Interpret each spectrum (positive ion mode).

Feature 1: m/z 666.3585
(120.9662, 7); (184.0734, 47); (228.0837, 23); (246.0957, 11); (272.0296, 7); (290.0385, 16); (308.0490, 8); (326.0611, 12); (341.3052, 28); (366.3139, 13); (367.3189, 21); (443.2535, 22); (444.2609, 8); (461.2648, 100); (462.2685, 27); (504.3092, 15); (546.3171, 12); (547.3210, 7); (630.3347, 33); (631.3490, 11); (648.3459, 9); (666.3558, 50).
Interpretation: C29H58NNaO12P+; most likely C29H58NO12P as [M+Na]+. No structure assigned. Class: Glycerophospholipids. It comes off at 7.5 min.
Possible structures for C29H58NO12P [M+Na]+ (probability): 0.11 CCCCCCCCCCCCCCCCCC(=O)OCC(O)COP(=O)(O)OCCNCC1(O)OCC(O)C(O)C1O | 0.05 CCCCCCCCCCCCCCCCCC(=O)OCC(O)COP(=O)(O)OCCNC1OC(CO)C(O)C(O)C1O (in silico) | 0.04 CCCCCCCCCCCCCCCCCC(=O)OC(CO)COP(=O)(O)OCCNCC1(O)OCC(O)C(O)C1O | 0.80 none of these

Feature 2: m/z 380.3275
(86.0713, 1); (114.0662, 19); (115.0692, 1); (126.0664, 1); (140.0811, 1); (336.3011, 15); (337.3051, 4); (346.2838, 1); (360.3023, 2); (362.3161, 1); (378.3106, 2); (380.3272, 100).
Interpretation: The ion is C22H42N3O2+. It comes off at 7.5 min.

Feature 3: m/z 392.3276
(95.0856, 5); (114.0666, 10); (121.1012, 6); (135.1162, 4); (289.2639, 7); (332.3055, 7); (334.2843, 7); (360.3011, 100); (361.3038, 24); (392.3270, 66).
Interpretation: The ion is best explained as C23H42N3O2+. It comes off at 7.6 min.

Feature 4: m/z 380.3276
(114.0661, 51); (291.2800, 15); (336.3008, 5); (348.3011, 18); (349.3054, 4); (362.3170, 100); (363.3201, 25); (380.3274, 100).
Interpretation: C22H42N3O2+; most likely C22H41N3O2 as [M+H]+. No structure assigned. It comes off at 7.6 min.

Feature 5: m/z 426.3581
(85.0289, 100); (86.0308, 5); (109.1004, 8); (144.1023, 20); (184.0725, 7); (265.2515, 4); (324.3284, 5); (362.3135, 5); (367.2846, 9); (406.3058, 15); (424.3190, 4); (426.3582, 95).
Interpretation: [M+H]+ of CAR 18:1, C25H47NO4 (rule-based lipid annotation). It comes off at 7.7 min.

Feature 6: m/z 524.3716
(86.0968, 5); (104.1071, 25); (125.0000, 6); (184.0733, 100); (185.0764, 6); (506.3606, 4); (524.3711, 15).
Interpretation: Lipid: LPC 18:0 (C26H54NO7P, [M+H]+). It comes off at 7.7 min.

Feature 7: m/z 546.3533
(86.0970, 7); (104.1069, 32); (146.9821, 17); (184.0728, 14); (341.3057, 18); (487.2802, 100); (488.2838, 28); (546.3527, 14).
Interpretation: Lipid LPC 18:0 (C26H54NO7P, [M+Na]+), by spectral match. The spectrum gives chain length, not branching or attachment site. It comes off at 7.7 min.

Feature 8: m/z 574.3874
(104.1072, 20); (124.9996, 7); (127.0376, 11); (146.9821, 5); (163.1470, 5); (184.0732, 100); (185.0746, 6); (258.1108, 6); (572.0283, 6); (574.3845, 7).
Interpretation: C30H57NO7P+; most likely C30H56NO7P as [M+H]+. No structure assigned. Class: Glycerophospholipids. It comes off at 7.8 min.

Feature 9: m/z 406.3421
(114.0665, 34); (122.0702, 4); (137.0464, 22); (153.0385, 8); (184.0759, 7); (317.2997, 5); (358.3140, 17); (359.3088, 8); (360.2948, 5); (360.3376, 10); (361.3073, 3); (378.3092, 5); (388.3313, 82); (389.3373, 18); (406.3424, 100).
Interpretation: The ion is C24H44N3O2+. It comes off at 7.8 min.

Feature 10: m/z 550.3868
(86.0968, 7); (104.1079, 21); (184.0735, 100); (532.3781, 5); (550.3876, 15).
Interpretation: LPC 20:1, C28H56NO7P, [M+H]+; lysophosphatidylcholine by its class-specific fragments. Double-bond position and branching are not determined. It comes off at 7.9 min.

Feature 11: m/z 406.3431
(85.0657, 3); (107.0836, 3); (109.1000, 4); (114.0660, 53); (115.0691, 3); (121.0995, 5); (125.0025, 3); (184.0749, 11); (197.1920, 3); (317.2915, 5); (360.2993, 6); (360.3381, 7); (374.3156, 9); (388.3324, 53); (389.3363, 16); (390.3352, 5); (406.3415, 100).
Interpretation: The ion is C24H44N3O2+. It comes off at 7.9 min.

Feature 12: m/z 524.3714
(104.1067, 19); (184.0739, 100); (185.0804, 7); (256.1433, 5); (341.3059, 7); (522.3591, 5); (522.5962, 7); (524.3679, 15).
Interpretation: Level 3: LPC 18:0 | C26H54NO7P | [M+H]+. It comes off at 8.0 min.

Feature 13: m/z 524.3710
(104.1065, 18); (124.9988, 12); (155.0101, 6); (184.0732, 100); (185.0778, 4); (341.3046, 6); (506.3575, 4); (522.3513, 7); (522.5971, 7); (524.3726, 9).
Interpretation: Level 3: LPC 18:0 | C26H54NO7P | [M+H]+. It comes off at 8.0 min.

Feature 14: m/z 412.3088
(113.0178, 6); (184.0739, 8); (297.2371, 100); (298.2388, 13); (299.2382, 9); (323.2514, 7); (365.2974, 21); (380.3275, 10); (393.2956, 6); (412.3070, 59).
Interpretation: No confident match or formula. It comes off at 8.0 min.

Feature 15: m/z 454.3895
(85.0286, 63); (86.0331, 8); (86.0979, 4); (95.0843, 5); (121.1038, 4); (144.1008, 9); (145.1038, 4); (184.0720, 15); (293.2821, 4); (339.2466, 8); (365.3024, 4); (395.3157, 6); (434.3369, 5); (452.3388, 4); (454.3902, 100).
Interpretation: CAR 20:1, C27H51NO4, [M+H]+; acylcarnitine by its class-specific fragments. It comes off at 8.3 min.

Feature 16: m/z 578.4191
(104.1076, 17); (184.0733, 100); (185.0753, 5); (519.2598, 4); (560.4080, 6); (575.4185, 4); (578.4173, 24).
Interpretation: Level 3: LPC 22:1 | C30H60NO7P | [M+H]+. It comes off at 8.5 min.

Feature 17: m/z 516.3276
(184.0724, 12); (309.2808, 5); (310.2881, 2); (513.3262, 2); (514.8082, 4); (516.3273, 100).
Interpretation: Not annotated. It comes off at 8.9 min.

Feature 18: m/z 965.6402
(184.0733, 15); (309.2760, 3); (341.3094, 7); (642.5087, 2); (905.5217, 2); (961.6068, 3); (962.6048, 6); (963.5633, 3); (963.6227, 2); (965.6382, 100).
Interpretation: Unassigned. It comes off at 8.9 min.

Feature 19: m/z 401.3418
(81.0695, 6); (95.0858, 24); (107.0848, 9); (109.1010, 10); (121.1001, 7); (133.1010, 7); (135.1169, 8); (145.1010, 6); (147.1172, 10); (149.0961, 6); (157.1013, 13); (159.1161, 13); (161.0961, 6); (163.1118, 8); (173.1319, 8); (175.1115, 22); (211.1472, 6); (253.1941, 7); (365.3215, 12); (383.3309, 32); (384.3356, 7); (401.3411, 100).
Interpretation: C27H45O2+; most likely C27H44O2 as [M+H]+. No structure assigned. Class: Steroids and steroid derivatives. It comes off at 9.6 min.
Possible structures for C27H44O2 [M+H]+ (probability): 0.30 7-Oxocholesterol, CC(C)CCCC(C)C1CCC2C3C(=O)C=C4CC(O)CCC4(C)C3CCC12C | 0.05 CC(C)CCCC(C)C1CCC2C3C(C=O)=C4CC(O)CCC4(C)C3CCC12C | 0.05 alfacalcidol, C=C1C(=CC=C2CCCC3(C)C2CCC3C(C)CCCC(C)C)CC(O)CC1O | 0.60 none of these

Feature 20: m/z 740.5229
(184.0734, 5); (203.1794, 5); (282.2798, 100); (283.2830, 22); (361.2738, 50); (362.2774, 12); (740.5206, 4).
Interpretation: The ion is C41H75NO8P+. Class: Glycerophospholipids. It comes off at 9.9 min.

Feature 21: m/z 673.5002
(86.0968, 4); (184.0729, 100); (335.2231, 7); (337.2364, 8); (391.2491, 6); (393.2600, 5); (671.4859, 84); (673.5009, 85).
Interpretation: Unassigned. It comes off at 10.1 min.

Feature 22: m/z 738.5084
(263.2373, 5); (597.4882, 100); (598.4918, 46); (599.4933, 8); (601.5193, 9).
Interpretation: PE 36:5, C41H72NO8P, [M+H]+; phosphatidylethanolamine by its class-specific fragments. Only the total of carbons and double bonds is known. It comes off at 10.2 min.

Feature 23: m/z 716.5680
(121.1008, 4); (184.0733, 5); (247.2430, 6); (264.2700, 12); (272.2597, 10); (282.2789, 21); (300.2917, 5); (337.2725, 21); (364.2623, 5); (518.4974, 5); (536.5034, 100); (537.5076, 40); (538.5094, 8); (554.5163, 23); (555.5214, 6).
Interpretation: C40H78NO9+; most likely C40H77NO9 as [M+H]+. No structure assigned. Class: Sphingolipids. It comes off at 10.2 min.

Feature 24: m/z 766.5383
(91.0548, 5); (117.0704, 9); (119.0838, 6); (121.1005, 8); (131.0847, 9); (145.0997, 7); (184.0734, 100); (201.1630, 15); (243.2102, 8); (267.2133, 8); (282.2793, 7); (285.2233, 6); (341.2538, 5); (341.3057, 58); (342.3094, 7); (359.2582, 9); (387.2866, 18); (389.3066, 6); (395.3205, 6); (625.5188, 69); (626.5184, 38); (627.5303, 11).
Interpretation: The ion is C43H77NO8P+. It comes off at 10.2 min.

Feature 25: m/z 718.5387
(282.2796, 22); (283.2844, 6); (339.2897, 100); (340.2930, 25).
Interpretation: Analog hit: PE O-35:2 | [M+H]+ | delta +1.9793 | +O -CH2. That gives C39H76NO8P ([M+H]+). Treat the relationship as a lead only. It comes off at 10.4 min.

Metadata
Source given for the study: food metagenome
Acquired on: maXis
Study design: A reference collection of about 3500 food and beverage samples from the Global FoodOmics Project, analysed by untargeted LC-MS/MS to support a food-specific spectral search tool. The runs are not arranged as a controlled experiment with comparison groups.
Extract: ethanol
Material: food and beverage
Method: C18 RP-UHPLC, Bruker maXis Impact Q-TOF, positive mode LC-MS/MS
Project: Global Foodomics dataset 3500
Tags: food
